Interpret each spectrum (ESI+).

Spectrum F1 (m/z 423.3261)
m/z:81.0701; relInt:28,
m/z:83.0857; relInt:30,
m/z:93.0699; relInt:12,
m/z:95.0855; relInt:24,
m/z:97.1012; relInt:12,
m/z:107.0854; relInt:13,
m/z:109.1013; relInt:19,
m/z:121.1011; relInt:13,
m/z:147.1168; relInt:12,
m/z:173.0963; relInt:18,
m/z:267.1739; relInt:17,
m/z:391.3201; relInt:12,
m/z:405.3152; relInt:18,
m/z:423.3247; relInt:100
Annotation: Tentative composition C29H43O2+. Observed at 11.9 min.
Peak assignments: 423.3247 C29H43O2+ precursor; 405.3152 C29H41O+ loss of H2O; 267.1739 C19H23O+; 173.0963 C12H13O+; 147.1168 C11H15+; 109.1013 C8H13+; 107.0854 C8H11+; 97.1012 C7H13+; 95.0855 C7H11+; 93.0699 C7H9+; 83.0857 C6H11+; 81.0701 C6H9+

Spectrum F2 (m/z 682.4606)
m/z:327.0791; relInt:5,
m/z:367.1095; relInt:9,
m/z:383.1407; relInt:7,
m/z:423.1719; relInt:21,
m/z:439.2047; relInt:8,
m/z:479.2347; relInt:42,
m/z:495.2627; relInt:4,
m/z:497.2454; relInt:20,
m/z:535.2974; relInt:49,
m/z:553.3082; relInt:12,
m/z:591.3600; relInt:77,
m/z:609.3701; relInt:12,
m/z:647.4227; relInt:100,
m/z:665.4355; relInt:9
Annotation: Unassigned. Observed at 13.0 min.

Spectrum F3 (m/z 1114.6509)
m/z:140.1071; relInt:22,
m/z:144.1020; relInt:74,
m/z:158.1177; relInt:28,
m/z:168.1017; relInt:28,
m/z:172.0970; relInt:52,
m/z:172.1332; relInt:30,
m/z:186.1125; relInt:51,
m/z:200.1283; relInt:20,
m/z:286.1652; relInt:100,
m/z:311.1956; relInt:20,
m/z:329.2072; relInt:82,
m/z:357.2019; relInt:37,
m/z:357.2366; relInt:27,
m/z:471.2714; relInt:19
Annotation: C53H92N7O18+; most likely C53H88N6O18 as [M+NH4]+. No structure assigned. Observed at 13.0 min.
Peak assignments: 357.2366 C16H31N5O4+•; 357.2019 C17H29N2O6+; 329.2072 C16H29N2O5+; 311.1956 C16H27N2O4+; 286.1652 C14H24NO5+; 200.1283 C10H18NO3+; 186.1125 C9H16NO3+; 172.1332 C9H18NO2+; 172.0970 C8H14NO3+; 168.1017 C9H14NO2+; 158.1177 C8H16NO2+; 144.1020 C7H14NO2+; 140.1071 C8H14NO+

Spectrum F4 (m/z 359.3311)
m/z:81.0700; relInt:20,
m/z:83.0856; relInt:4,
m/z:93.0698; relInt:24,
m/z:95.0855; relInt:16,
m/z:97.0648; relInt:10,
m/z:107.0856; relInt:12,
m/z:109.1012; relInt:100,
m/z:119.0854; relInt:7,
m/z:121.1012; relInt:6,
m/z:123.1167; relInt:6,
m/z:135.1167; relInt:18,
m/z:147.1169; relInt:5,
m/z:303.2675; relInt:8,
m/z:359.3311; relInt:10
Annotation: Composition C25H43O+; not identified further. Observed at 11.8 min.
Peak assignments: 359.3311 C25H43O+ precursor; 303.2675 C21H35O+ loss of C4H8; 147.1169 C11H15+; 135.1167 C10H15+; 123.1167 C9H15+; 119.0854 C9H11+; 109.1012 C8H13+; 107.0856 C8H11+; 97.0648 C6H9O+; 95.0855 C7H11+; 93.0698 C7H9+; 83.0856 C6H11+; 81.0700 C6H9+

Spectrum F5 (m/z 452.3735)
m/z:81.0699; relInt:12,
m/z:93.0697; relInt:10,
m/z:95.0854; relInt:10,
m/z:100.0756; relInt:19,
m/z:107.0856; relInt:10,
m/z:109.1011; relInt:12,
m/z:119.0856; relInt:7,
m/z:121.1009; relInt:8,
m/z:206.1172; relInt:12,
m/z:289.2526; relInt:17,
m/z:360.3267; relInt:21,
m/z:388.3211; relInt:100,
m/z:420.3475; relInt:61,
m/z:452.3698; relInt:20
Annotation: Tentative composition C27H50NO4+. Observed at 11.9 min.
Peak assignments: 452.3698 C27H50NO4+ precursor; 420.3475 C26H46NO3+ loss of CH4O; 388.3211 C25H42NO2+ loss of C2H8O2; 360.3267 C24H42NO+ loss of C3H8O3; 289.2526 C20H33O+; 206.1172 C12H16NO2+; 119.0856 C9H11+; 109.1011 C8H13+; 107.0856 C8H11+; 100.0756 C5H10NO+; 95.0854 C7H11+; 93.0697 C7H9+; 81.0699 C6H9+

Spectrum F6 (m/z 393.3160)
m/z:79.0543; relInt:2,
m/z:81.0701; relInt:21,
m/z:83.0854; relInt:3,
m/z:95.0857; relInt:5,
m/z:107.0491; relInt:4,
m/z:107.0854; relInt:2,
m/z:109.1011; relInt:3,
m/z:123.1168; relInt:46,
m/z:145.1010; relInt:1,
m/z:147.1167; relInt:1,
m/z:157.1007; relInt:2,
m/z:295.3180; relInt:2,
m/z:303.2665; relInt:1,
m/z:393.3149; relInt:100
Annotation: Composition C28H41O+; not identified further. Observed at 12.8 min.
Structure candidates for C28H44O3 [M+H-2H2O]+, most likely first: 1alpha,25-dihydroxyvitamin D2, C=C1C(=CC=C2CCCC3(C)C2CCC3C(C)C=CC(C)C(C)(C)O)CC(O)CC1O 0.18; 1alpha,24S-Dihydroxyvitamin D2, C=C1C(=CC=C2CCCC3(C)C2CCC3C(C)C=CC(C)(O)C(C)C)CC(O)CC1O 0.09; 1,25-Dihydroxylumisterol(3), CC(C=CC(C)C(C)(C)O)C1CCC2C3=CC=C4CC(O)CC(O)C4(C)C3CCC21C 0.04; not listed 0.69
Peak assignments: 393.3149 C28H41O+ precursor; 123.1168 C9H15+; 109.1011 C8H13+; 107.0491 C7H7O+; 95.0857 C7H11+; 83.0854 C6H11+; 81.0701 C6H9+

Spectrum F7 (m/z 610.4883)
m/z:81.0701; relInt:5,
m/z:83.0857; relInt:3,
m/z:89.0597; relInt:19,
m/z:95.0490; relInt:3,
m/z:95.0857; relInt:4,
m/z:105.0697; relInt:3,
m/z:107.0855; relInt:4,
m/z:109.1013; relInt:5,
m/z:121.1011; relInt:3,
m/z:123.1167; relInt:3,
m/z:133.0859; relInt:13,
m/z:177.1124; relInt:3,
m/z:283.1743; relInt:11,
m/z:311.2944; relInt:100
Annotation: C32H68NO9+; most likely C32H64O9 as [M+NH4]+. No structure assigned. Observed at 12.0 min.
Structure candidates for C32H64O9 [M+NH4]+, most likely first: CCCCCCCCCCCCCCCCCC(=O)OCCOCCOCCOCCOCCOCCOCCO 0.48; not listed 0.52
Peak assignments: 311.2944 C20H39O2+; 283.1743 C12H27O7+; 109.1013 C8H13+; 107.0855 C8H11+; 95.0857 C7H11+; 81.0701 C6H9+

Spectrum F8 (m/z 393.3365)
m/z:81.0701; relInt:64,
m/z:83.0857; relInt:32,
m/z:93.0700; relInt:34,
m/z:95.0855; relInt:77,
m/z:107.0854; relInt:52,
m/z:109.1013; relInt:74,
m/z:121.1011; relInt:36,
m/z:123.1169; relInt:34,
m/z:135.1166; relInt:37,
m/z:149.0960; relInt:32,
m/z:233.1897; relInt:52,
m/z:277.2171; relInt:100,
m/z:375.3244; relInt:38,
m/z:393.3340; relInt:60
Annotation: Composition C25H45O3+; not identified further. Observed at 11.5 min.
Peak assignments: 393.3340 C25H45O3+ precursor; 277.2171 C18H29O2+; 233.1897 C16H25O+; 149.0960 C10H13O+; 135.1166 C10H15+; 123.1169 C9H15+; 109.1013 C8H13+; 107.0854 C8H11+; 95.0855 C7H11+; 93.0700 C7H9+; 83.0857 C6H11+; 81.0701 C6H9+

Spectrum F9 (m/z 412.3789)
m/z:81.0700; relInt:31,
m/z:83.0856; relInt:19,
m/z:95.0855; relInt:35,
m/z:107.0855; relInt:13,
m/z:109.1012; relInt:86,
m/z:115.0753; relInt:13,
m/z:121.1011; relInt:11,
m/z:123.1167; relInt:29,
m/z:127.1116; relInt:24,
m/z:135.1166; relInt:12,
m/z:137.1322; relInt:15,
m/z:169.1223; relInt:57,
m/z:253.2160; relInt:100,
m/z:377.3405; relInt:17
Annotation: C25H50NO3+; most likely C25H46O3 as [M+NH4]+. No structure assigned. Observed at 11.5 min.
Peak assignments: 377.3405 C25H45O2+ loss of H2O + NH3; 253.2160 C16H29O2+; 169.1223 C10H17O2+; 137.1322 C10H17+; 135.1166 C10H15+; 127.1116 C8H15O+; 123.1167 C9H15+; 115.0753 C6H11O2+; 109.1012 C8H13+; 107.0855 C8H11+; 95.0855 C7H11+; 83.0856 C6H11+; 81.0700 C6H9+

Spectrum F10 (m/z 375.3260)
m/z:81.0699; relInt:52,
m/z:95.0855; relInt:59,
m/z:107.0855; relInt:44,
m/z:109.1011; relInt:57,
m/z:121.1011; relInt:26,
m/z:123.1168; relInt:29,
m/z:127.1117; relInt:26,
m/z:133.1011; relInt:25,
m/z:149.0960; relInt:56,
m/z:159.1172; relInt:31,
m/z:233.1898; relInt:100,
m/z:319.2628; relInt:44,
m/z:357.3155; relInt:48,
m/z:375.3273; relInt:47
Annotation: Composition C25H43O2+; not identified further. Observed at 11.5 min.
Peak assignments: 375.3273 C25H43O2+ precursor; 357.3155 C25H41O+ loss of H2O; 319.2628 C21H35O2+ loss of C4H8; 233.1898 C16H25O+; 159.1172 C12H15+; 149.0960 C10H13O+; 127.1117 C8H15O+; 123.1168 C9H15+; 109.1011 C8H13+; 107.0855 C8H11+; 95.0855 C7H11+; 81.0699 C6H9+

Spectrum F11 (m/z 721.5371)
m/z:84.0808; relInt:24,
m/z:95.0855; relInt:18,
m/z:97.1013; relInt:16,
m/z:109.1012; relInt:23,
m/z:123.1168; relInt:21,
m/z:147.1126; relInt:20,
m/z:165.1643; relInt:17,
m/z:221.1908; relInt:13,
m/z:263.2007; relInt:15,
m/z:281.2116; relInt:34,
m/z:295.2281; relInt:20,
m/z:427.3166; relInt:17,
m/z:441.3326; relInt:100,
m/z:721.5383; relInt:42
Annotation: Formula C41H72N2O8 ([M+H]+), rings plus double bonds: 7. No structure assigned. Observed at 12.4 min.
Peak assignments: 721.5383 C41H73N2O8+ precursor; 441.3326 C24H45N2O5+; 427.3166 C23H43N2O5+; 281.2116 C17H29O3+; 263.2007 C17H27O2+; 221.1908 C15H25O+; 165.1643 C12H21+; 147.1126 C6H15N2O2+; 123.1168 C9H15+; 109.1012 C8H13+; 97.1013 C7H13+; 95.0855 C7H11+; 84.0808 C5H10N+

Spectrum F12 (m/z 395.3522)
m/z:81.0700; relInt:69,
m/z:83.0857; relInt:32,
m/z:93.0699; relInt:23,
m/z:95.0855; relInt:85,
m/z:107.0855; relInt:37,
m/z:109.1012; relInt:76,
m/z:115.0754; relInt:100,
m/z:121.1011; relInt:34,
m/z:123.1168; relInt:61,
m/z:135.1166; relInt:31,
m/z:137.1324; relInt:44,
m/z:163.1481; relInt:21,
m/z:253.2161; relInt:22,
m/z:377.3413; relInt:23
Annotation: Tentative composition C25H47O3+. Observed at 11.6 min.
Peak assignments: 377.3413 C25H45O2+ loss of H2O; 253.2161 C16H29O2+; 163.1481 C12H19+; 137.1324 C10H17+; 135.1166 C10H15+; 123.1168 C9H15+; 115.0754 C6H11O2+; 109.1012 C8H13+; 107.0855 C8H11+; 95.0855 C7H11+; 93.0699 C7H9+; 83.0857 C6H11+; 81.0700 C6H9+

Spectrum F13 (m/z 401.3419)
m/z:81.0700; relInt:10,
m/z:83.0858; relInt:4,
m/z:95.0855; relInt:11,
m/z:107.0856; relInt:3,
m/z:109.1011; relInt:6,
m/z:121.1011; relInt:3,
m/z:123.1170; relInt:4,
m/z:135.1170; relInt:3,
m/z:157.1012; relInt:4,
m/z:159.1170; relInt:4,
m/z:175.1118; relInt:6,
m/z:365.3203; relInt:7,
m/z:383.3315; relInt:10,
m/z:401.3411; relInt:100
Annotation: Neutral formula C27H44O2 ([M+H]+); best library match 7-Oxocholesterol, SMILES CC(C)CCCC(C)C1CCC2C3C(=O)C=C4CC(O)CCC4(C)C3CCC12C. The isomer Calcidiol (C=C1CCC(O)CC1=CC=C1CCCC2(C)C1CCC2C(C)CCCC(C)(C)O) fits about as well. Observed at 12.2 min.
Peak assignments: 401.3411 C27H45O2+ precursor; 383.3315 C27H43O+ loss of H2O; 365.3203 C27H41+ loss of 2 H2O; 175.1118 C12H15O+; 159.1170 C12H15+; 157.1012 C12H13+; 135.1170 C10H15+; 123.1170 C9H15+; 109.1011 C8H13+; 107.0856 C8H11+; 95.0855 C7H11+; 83.0858 C6H11+; 81.0700 C6H9+

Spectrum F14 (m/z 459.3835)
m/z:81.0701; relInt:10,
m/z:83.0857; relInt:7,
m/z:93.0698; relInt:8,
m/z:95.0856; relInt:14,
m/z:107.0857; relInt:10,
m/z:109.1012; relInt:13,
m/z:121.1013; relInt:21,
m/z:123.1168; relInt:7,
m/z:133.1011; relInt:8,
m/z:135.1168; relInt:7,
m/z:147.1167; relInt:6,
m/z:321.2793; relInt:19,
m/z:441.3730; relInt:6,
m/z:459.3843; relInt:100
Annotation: Composition C30H51O3+; not identified further. Observed at 11.7 min.
Peak assignments: 459.3843 C30H51O3+ precursor; 441.3730 C30H49O2+ loss of H2O; 321.2793 C21H37O2+; 147.1167 C11H15+; 135.1168 C10H15+; 123.1168 C9H15+; 109.1012 C8H13+; 107.0857 C8H11+; 95.0856 C7H11+; 93.0698 C7H9+; 83.0857 C6H11+; 81.0701 C6H9+

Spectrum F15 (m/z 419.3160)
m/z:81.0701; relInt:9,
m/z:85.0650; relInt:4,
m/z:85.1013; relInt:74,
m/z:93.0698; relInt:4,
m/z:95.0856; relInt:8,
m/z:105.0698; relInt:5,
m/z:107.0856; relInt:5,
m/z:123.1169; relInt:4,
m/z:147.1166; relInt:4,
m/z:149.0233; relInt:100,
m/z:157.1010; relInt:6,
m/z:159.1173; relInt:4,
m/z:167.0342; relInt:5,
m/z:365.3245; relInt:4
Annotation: Composition C26H43O4+; not identified further. Observed at 12.2 min.
Peak assignments: 167.0342 C8H7O4+; 159.1173 C12H15+; 157.1010 C12H13+; 149.0233 C8H5O3+; 147.1166 C11H15+; 123.1169 C9H15+; 107.0856 C8H11+; 105.0698 C8H9+; 95.0856 C7H11+; 93.0698 C7H9+; 85.1013 C6H13+; 85.0650 C5H9O+; 81.0701 C6H9+

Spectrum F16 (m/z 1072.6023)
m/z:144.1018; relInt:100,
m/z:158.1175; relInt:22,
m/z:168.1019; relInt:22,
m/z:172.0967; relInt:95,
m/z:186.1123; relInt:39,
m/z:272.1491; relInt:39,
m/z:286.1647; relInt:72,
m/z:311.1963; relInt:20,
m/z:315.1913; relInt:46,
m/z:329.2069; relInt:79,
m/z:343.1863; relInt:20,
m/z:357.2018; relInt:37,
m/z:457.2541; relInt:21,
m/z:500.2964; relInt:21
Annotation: C50H86N7O18+; most likely C50H82N6O18 as [M+NH4]+. No structure assigned. Observed at 11.6 min.
Peak assignments: 500.2964 C24H42N3O8+; 457.2541 C22H37N2O8+; 357.2018 C17H29N2O6+; 343.1863 C16H27N2O6+; 329.2069 C16H29N2O5+; 315.1913 C15H27N2O5+; 311.1963 C16H27N2O4+; 286.1647 C14H24NO5+; 272.1491 C13H22NO5+; 186.1123 C9H16NO3+; 172.0967 C8H14NO3+; 168.1019 C9H14NO2+; 158.1175 C8H16NO2+; 144.1018 C7H14NO2+

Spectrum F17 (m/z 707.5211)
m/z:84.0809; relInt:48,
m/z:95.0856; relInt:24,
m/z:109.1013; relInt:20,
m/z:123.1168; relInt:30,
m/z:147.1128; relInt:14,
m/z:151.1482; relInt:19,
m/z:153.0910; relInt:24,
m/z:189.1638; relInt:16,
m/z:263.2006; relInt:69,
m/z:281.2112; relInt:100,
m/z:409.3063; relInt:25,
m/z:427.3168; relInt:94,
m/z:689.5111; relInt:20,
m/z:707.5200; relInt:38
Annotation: C40H71N2O8+; most likely C40H70N2O8 as [M+H]+. No structure assigned. Observed at 12.4 min.
Peak assignments: 707.5200 C40H71N2O8+ precursor; 689.5111 C40H69N2O7+ loss of H2O; 427.3168 C23H43N2O5+; 409.3063 C23H41N2O4+; 281.2112 C17H29O3+; 263.2006 C17H27O2+; 189.1638 C14H21+; 153.0910 C9H13O2+; 151.1482 C11H19+; 147.1128 C6H15N2O2+; 123.1168 C9H15+; 109.1013 C8H13+; 95.0856 C7H11+; 84.0809 C5H10N+

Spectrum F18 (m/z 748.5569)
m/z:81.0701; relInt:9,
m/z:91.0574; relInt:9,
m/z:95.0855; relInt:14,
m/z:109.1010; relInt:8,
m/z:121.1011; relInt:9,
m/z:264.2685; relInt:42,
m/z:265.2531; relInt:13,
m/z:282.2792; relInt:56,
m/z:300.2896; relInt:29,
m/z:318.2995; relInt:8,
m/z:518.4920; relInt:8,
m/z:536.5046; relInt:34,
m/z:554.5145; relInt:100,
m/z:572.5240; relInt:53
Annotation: C40H78NO11+; most likely C40H77NO11 as [M+H]+. No structure assigned. Likely class: Sphingolipids. Observed at 12.1 min.
Structure candidates for C40H77NO11 [M+H]+, most likely first: CCCCCCCCCCCCCCC(O)C(=O)NC(COC1OC(C(=O)O)C(O)C(O)C1O)C(O)C(O)CCCCCCCCCCCCCC (in silico) 0.15; CCCCCCCCCCCCCCC(O)C(=O)NC(COC1OC(C(=O)O)C(O)C(O)C1O)C(O)C(O)CCCCCCCCCCCC(C)C (in silico) 0.04; not listed 0.81
Peak assignments: 572.5240 C34H70NO5+; 554.5145 C34H68NO4+; 536.5046 C34H66NO3+; 518.4920 C34H64NO2+; 318.2995 C18H40NO3+; 300.2896 C18H38NO2+; 282.2792 C18H36NO+; 265.2531 C18H33O+; 264.2685 C18H34N+; 109.1010 C8H13+; 95.0855 C7H11+; 81.0701 C6H9+

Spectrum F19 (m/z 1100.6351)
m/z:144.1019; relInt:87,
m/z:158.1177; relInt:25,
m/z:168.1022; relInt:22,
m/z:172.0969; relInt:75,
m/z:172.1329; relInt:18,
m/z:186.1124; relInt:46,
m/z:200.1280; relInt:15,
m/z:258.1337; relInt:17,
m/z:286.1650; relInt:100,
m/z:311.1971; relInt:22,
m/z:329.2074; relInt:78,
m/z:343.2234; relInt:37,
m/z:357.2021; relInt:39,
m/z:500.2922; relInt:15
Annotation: C52H90N7O18+; most likely C52H86N6O18 as [M+NH4]+. No structure assigned. Observed at 12.5 min.
Peak assignments: 357.2021 C17H29N2O6+; 329.2074 C16H29N2O5+; 286.1650 C14H24NO5+; 258.1337 C12H20NO5+; 200.1280 C10H18NO3+; 186.1124 C9H16NO3+; 172.1329 C9H18NO2+; 172.0969 C8H14NO3+; 168.1022 C9H14NO2+; 158.1177 C8H16NO2+; 144.1019 C7H14NO2+

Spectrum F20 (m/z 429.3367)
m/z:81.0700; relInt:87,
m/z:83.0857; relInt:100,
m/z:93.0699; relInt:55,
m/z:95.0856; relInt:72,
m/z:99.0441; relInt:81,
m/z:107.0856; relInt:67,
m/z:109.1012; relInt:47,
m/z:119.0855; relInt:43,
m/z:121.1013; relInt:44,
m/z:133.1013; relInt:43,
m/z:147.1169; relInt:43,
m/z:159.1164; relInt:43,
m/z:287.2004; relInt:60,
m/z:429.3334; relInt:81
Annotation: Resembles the [M+H-H2O]+ spectrum of cholestan-6-oxo-3,5-diol (LMST01010126) (CC(C)CCCC(C)C1CCC2C3CC(=O)C4(O)CC(O)CCC4(C)C3CCC12C, m/z 401.3414); the precursor differs by +CO. 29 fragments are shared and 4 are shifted. Ion formula C28H45O3+. The link is tentative. Observed at 11.8 min.
Peak assignments: 429.3334 C28H45O3+ precursor; 159.1164 C12H15+; 147.1169 C11H15+; 119.0855 C9H11+; 109.1012 C8H13+; 107.0856 C8H11+; 95.0856 C7H11+; 93.0699 C7H9+; 83.0857 C6H11+; 81.0700 C6H9+

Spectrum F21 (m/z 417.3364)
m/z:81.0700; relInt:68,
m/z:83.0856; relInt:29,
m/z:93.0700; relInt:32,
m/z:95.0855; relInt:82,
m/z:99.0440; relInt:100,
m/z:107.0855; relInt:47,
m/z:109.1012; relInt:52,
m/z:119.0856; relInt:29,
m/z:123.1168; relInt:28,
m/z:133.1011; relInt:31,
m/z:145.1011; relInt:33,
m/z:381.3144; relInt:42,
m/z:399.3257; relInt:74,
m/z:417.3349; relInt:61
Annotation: Level 3: related to the [M+H-H2O]+ ion of Deoxycholic acid, CC(CCC(=O)O)C1CCC2C3CCC4CC(O)CCC4(C)C3CC(O)C12C, with +C3H6 (+42.0470 Da). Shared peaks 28, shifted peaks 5. That gives C27H45O3+. The link is tentative. Observed at 11.8 min.
Peak assignments: 417.3349 C27H45O3+ precursor; 399.3257 C27H43O2+ loss of H2O; 381.3144 C27H41O+ loss of 2 H2O; 123.1168 C9H15+; 119.0856 C9H11+; 109.1012 C8H13+; 107.0855 C8H11+; 95.0855 C7H11+; 93.0700 C7H9+; 83.0856 C6H11+; 81.0700 C6H9+

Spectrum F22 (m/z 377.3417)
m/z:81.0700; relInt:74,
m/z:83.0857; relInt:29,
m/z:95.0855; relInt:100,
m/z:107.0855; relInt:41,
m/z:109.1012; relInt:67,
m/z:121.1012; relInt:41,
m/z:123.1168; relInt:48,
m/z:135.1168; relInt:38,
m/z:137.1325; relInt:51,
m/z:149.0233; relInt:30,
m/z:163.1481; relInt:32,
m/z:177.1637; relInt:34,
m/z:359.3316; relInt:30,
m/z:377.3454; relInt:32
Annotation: Composition C25H45O2+; not identified further. Observed at 11.6 min.
Peak assignments: 377.3454 C25H45O2+ precursor; 359.3316 C25H43O+ loss of H2O; 177.1637 C13H21+; 163.1481 C12H19+; 137.1325 C10H17+; 135.1168 C10H15+; 123.1168 C9H15+; 109.1012 C8H13+; 107.0855 C8H11+; 95.0855 C7H11+; 83.0857 C6H11+; 81.0700 C6H9+

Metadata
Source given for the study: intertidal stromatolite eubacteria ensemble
Instrument: Q Exactive
Study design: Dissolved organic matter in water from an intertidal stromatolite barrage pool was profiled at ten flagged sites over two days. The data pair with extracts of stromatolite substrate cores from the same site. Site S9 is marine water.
Sample metadata: material: pool water (dissolved organic matter); setting: stromatolite barrage pool; site: S7; method: C18 reverse phase, positive ESI, Q Exactive
Title: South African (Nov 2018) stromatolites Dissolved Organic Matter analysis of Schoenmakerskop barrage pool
